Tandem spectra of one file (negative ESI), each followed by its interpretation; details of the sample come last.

spec = Spectrum(spectrum="S1", prec_mz=161.0468, precursor_charge="1-", energy=53, ms2=[(57.0345,100.0,"C3H5O-"),(59.0138,18.2,"C2H3O2-"),(99.0462,31.2,"C5H7O2- loss of CH2O3"),(101.0259,8.1),(161.0470,10.1,"C6H9O5- (precursor)")])
ID: Ion C6H9O5-, likely [M-H]- of C6H10O5; structure open. (p = 0.90). RT = 2.2 min.
Candidates for C6H10O5 [M-H]-, with the chance of each: 31% Meglutol, CC(O)(CC(=O)O)CC(=O)O | 4% 3-Hydroxyadipic acid, O=C(O)CCC(O)CC(=O)O | 65% not listed

spec = Spectrum(spectrum="S2", prec_mz=254.9818, precursor_charge="1-", energy=53, ms2=[(59.0139,16.7,"C2H3O2-"),(71.0141,13.7,"C3H3O2-"),(72.9933,4.4,"C2HO3-"),(87.0095,100.0,"C3H3O3-"),(91.9924,11.9),(115.0052,21.6),(175.0262,32.1),(254.9823,11.8,"C6H7O9S- (precursor)")])
ID: Ion C6H7O9S-, likely [M-H]- of C6H8O9S; structure open. (p = 0.97). RT = 4.4 min.
Candidates for C6H8O9S [M-H]-, with the chance of each: 43% ascorbic acid 2-sulfate, O=C1OC(C(O)CO)C(O)=C1OS(=O)(=O)O | 20% Ascorbic acid 3-sulfate, O=C1OC(C(O)CO)C(OS(=O)(=O)O)=C1O | 37% not listed

spec = Spectrum(spectrum="S3", prec_mz=242.0803, precursor_charge="1-", energy=53, ms2=[(78.9594,100.0,"O3P-"),(242.0804,4.7,"C7H17NO6P- (precursor)")])
ID: Ion C7H17NO6P-, likely [M-H]- of C7H18NO6P; structure open. (p = 1.00). RT = 13.4 min.
Candidates for C7H18NO6P [M-H]-, with the chance of each: 30% CN(C)CCOP(=O)(O)OCC(O)CO | 70% not listed

spec = Spectrum(spectrum="S4", prec_mz=247.0936, precursor_charge="1-", energy=53, ms2=[(74.0253,46.8,"C2H4NO2-"),(87.0570,100.0,"C3H7N2O-"),(91.9904,41.1),(99.0577,56.7),(131.8552,16.9),(156.9394,21.2),(203.0689,28.8)])
ID: Ion C9H15N2O6-, likely [M-H]- of C9H16N2O6; structure open. (p = 0.97). RT = 6.2 min.
Candidates for C9H16N2O6 [M-H]-, with the chance of each: 10% CC(=O)NC(C(=O)NC(CO)C(=O)O)C(C)O (in silico) | 3% CC(O)CC(=O)NCC(=O)NC(CO)C(=O)O (in silico) | 87% not listed

spec = Spectrum(spectrum="S5", prec_mz=747.5190, precursor_charge="1-", energy=53, ms2=[(78.9594,100.0,"O3P-"),(91.9920,17.1),(96.9705,4.1,"H2O4P-"),(152.9971,5.8),(255.2321,7.3),(281.2487,20.3,"C18H33O2-"),(747.5235,32.3,"C40H76O10P- (precursor)")])
ID: Lipid: PG 16:0_18:1 (C40H77O10P, [M-H]-). RT = 4.5 min

spec = Spectrum(spectrum="S6", prec_mz=157.0378, precursor_charge="1-", energy=53, ms2=[(59.0250,36.5),(71.0252,21.1,"C2H3N2O- loss of C2H2N2O2"),(97.0052,100.0,"C3HN2O2- loss of CH4N2O"),(114.0325,72.8),(123.9757,15.7)])
ID: Ion formula C4H5N4O3-; adduct and structure open. (p = 0.91). RT = 8.4 min

spec = Spectrum(spectrum="S7", prec_mz=266.0880, precursor_charge="1-", energy=53, ms2=[(52.0506,16.6),(56.0356,17.6),(59.0139,100.0,"C2H3O2-"),(70.9330,16.3),(100.0414,23.0,"C4H6NO2-"),(107.9000,20.0),(137.8965,19.4),(220.1859,28.8)])
ID: Ion formula C9H16NO8-; adduct and structure open. (p = 0.99). RT = 7.5 min

spec = Spectrum(spectrum="S8", prec_mz=288.1563, precursor_charge="1-", energy=53, ms2=[(74.0250,59.9,"C2H4NO2-"),(87.0570,38.3,"C3H7N2O-"),(91.9900,100.0),(121.9236,31.7),(288.1585,51.5,"C12H22N3O5- (precursor)")])
ID: Ion C12H22N3O5-, likely [M-H]- of C12H23N3O5; structure open. (p = 0.97). RT = 10.5 min.
Candidates for C12H23N3O5 [M-H]-, with the chance of each: 11% Ile-Thr-Gly, CCC(C)C(N)C(=O)NC(C(=O)NCC(=O)O)C(C)O | 89% not listed

spec = Spectrum(spectrum="S9", prec_mz=429.1045, precursor_charge="1-", energy=53, ms2=[(78.9594,100.0,"O3P-"),(140.0132,8.5),(214.0492,7.4,"C5H13NO6P-")])
ID: Ion formula C10H27N2O12P2-; adduct and structure open. (p = 0.97). RT = 12.7 min.
Candidates for C5H14NO6P [2M-H]-, with the chance of each: 30% glycerol-3-phosphoethanolamine, NCCOP(=O)(O)OCC(O)CO | 70% not listed

spec = Spectrum(spectrum="S10", prec_mz=299.0983, precursor_charge="1-", energy=53, ms2=[(57.9011,37.2),(59.0138,54.5,"C2H3O2-"),(91.9924,69.6),(253.0928,100.0,"C9H17O8- loss of CH2O2"),(270.0628,41.5)])
ID: Ion formula C10H19O10-; adduct and structure open. (p = 0.92). RT = 9.5 min

spec = Spectrum(spectrum="S11", prec_mz=351.0910, precursor_charge="1-", energy=53, ms2=[(65.0398,7.9,"C5H5-"),(79.9578,79.9),(80.9659,13.0,"HO3S-"),(91.9940,8.4),(107.0514,11.4),(119.0519,13.4),(121.0310,16.8),(133.0675,11.6),(271.1340,100.0,"C17H19O3- loss of SO3"),(351.0890,35.7,"C17H19O6S- (precursor)")])
ID: Ion C17H19O6S-, likely [M-H]- of C17H20O6S; structure open. (p = 0.97). RT = 1.9 min

spec = Spectrum(spectrum="S12", prec_mz=351.0572, precursor_charge="1-", energy=53, ms2=[(59.0138,21.2,"C2H3O2-"),(71.0140,16.6,"C3H3O2-"),(72.9934,5.4,"C2HO3-"),(87.0096,100.0,"C3H3O3-"),(115.0052,33.2),(175.0260,32.5,"C6H7O6-")])
ID: Ion formula C12H15O12-; adduct and structure open. (p = 1.00). RT = 7.8 min

spec = Spectrum(spectrum="S13", prec_mz=802.5632, precursor_charge="1-", energy=53, ms2=[(78.9595,100.0,"O3P-"),(91.9876,15.4),(91.9940,19.3),(255.2344,19.6),(279.2328,37.1,"C18H31O2-"),(317.0198,5.4),(413.3727,5.6),(742.5410,22.2,"C41H77NO8P- loss of C2H4O2"),(766.2760,5.9),(802.5653,39.5,"C43H81NO10P- (precursor)")])
ID: Head-group and chain ions give phosphatidylcholine: PC 16:0_18:2, C42H80NO8P, [M+HCOO]-. Double-bond positions are not determined. RT = 8.2 min

spec = Spectrum(spectrum="S14", prec_mz=436.2835, precursor_charge="1-", energy=53, ms2=[(78.9595,100.0,"O3P-"),(436.2850,12.6,"C21H43NO6P- (precursor)")])
ID: Ion C21H43NO6P-, likely [M-H]- of C21H44NO6P; structure open. (p = 1.00). RT = 7.6 min

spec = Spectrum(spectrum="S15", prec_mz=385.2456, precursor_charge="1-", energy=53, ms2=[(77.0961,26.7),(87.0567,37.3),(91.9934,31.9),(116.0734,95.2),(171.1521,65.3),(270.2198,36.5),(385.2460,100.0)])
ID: Not annotated. RT = 8.2 min

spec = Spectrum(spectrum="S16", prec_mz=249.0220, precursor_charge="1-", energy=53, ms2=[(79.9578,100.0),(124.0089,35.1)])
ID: Ion formula C4H13N2O6S2-; adduct and structure open. (p = 0.95). RT = 11.0 min

spec = Spectrum(spectrum="S17", prec_mz=330.2036, precursor_charge="1-", energy=53, ms2=[(73.0415,14.8,"C2H5N2O-"),(91.9911,100.0),(130.0892,41.2),(199.1838,25.0),(217.9308,14.2),(330.2064,47.5,"C15H28N3O5- (precursor)")])
ID: Ion C15H28N3O5-, likely [M-H]- of C15H29N3O5; structure open. (p = 0.97). RT = 8.5 min

spec = Spectrum(spectrum="S18", prec_mz=361.1413, precursor_charge="1-", energy=53, ms2=[(72.0094,57.9,"C2H2NO2-"),(93.0359,40.0),(119.0523,60.4),(135.8702,20.3),(163.0421,87.1),(180.0677,100.0,"C9H10NO3-"),(215.0662,26.9)])
ID: Ion formula C18H21N2O6-; adduct and structure open. (p = 0.92). RT = 9.9 min

spec = Spectrum(spectrum="S19", prec_mz=477.1765, precursor_charge="1-", energy=53, ms2=[(59.0137,28.3,"C2H3O2-"),(71.0140,32.2,"C3H3O2-"),(85.0301,21.4,"C4H5O2-"),(107.0517,21.2),(121.0311,25.7),(133.0672,13.4),(253.1239,45.7,"C17H17O2-"),(271.1341,26.4,"C17H19O3-"),(301.1452,37.0,"C18H21O4-"),(477.1764,100.0,"C24H29O10- (precursor)")])
ID: Ion C24H29O10-, likely [M-H]- of C24H30O10; structure open. (p = 0.98). RT = 7.5 min.
Candidates for C24H30O10 [M-H]-, with the chance of each: 49% Enterodiol glucuronide, O=C(O)C1OC(Oc2cccc(CC(CO)C(CO)Cc3cccc(O)c3)c2)C(O)C(O)C1O | 51% not listed

spec = Spectrum(spectrum="S20", prec_mz=382.1008, precursor_charge="1-", energy=53, ms2=[(71.0140,4.6,"C3H3O2-"),(91.9872,6.7),(91.9934,16.5),(92.0261,23.1,"C4H2N3-"),(107.0376,47.7,"C6H5NO-•"),(119.0375,6.2),(133.0409,7.9,"C7H5N2O-"),(134.0488,100.0,"C7H6N2O-•"),(162.0796,6.9,"C7H8N5-"),(382.1019,16.1,"C14H16N5O8- (precursor)")])
ID: Ion formula C14H16N5O8-; adduct and structure open. (p = 1.00). RT = 8.1 min.
Candidates for C14H17N5O8 [M-H]-, with the chance of each: 37% S-N6-succinyladenosine, O=C(O)CC(Nc1ncnc2c1ncn2C1OC(CO)C(O)C1O)C(=O)O | 63% not listed

spec = Spectrum(spectrum="S21", prec_mz=337.0444, precursor_charge="1-", energy=53, ms2=[(78.9594,100.0,"O3P-"),(110.9864,9.7),(111.0216,9.8,"C2H8O3P-"),(337.0455,8.4,"C10H14N2O9P- (precursor)")])
ID: Ion C10H14N2O9P-, likely [M-H]- of C10H15N2O9P; structure open. (p = 0.98). RT = 10.2 min.
Candidates for C10H15N2O9P [M-H]-, with the chance of each: 48% COP(=O)(O)OCC1OC(n2ccc(=O)[nH]c2=O)C(O)C1O | 3% COP(=O)(O)OC1C(CO)OC(n2ccc(=O)[nH]c2=O)C1O | 49% not listed

spec = Spectrum(spectrum="S22", prec_mz=237.0806, precursor_charge="1-", energy=53, ms2=[(79.9577,4.9),(80.9657,100.0,"HO3S-"),(91.9925,7.5),(237.0809,5.9,"C9H17O5S- (precursor)")])
ID: Ion C9H17O5S-, likely [M-H]- of C9H18O5S; structure open. (p = 0.97). RT = 2.5 min.
Candidates for C9H18O5S [M-H]-, with the chance of each: 12% CCCCCCOC(=O)CCS(=O)(=O)O (in silico) | 88% not listed

spec = Spectrum(spectrum="S23", prec_mz=205.0360, precursor_charge="1-", energy=53, ms2=[(55.0189,14.1,"C3H3O-"),(59.0138,100.0,"C2H3O2-"),(68.9983,11.0,"C3HO2-"),(71.0140,47.4,"C3H3O2-"),(72.9933,46.7,"C2HO3-"),(83.0142,9.1,"C4H3O2-"),(87.0094,17.9,"C3H3O3-"),(99.0100,27.1),(112.9896,97.8),(145.0156,11.4)])
ID: Ion formula C7H9O7-; adduct and structure open. (p = 1.00). RT = 2.2 min

spec = Spectrum(spectrum="S24", prec_mz=476.2783, precursor_charge="1-", energy=53, ms2=[(52.9220,4.2),(62.9641,5.6),(78.9595,100.0,"O3P-"),(140.0130,4.8,"C2H7NO4P-"),(279.2333,64.0,"C18H31O2-"),(476.2788,82.2,"C23H43NO7P- (precursor)")])
ID: [M-H]- of LPE 18:2, C23H44NO7P (rule-based lipid annotation). RT = 7.7 min

spec = Spectrum(spectrum="S25", prec_mz=313.0790, precursor_charge="1-", energy=53, ms2=[(65.0146,7.2,"C3HN2-"),(65.9985,10.2,"C3NO-"),(92.0264,44.8,"C4H2N3-"),(108.0218,26.6,"C6H4O2-•"),(126.0324,34.3,"C6H6O3-•"),(135.0328,100.0,"C7H5NO2-•"),(267.0736,21.1,"C10H11N4O5- loss of CH2O2")])
ID: Ion formula C11H13N4O7-; adduct and structure open. (p = 1.00). RT = 7.3 min

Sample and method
Sample origin: Mus musculus
MS platform: Thermo Q Exactive Orbitrap
Study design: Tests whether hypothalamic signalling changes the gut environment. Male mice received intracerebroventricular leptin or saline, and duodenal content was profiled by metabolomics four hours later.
Treatment: vehicle (saline)
Time: 4 h after injection
Material: duodenum intestinal content
Sample: sample source: Intestinal content; treatment group: Vehicle
Data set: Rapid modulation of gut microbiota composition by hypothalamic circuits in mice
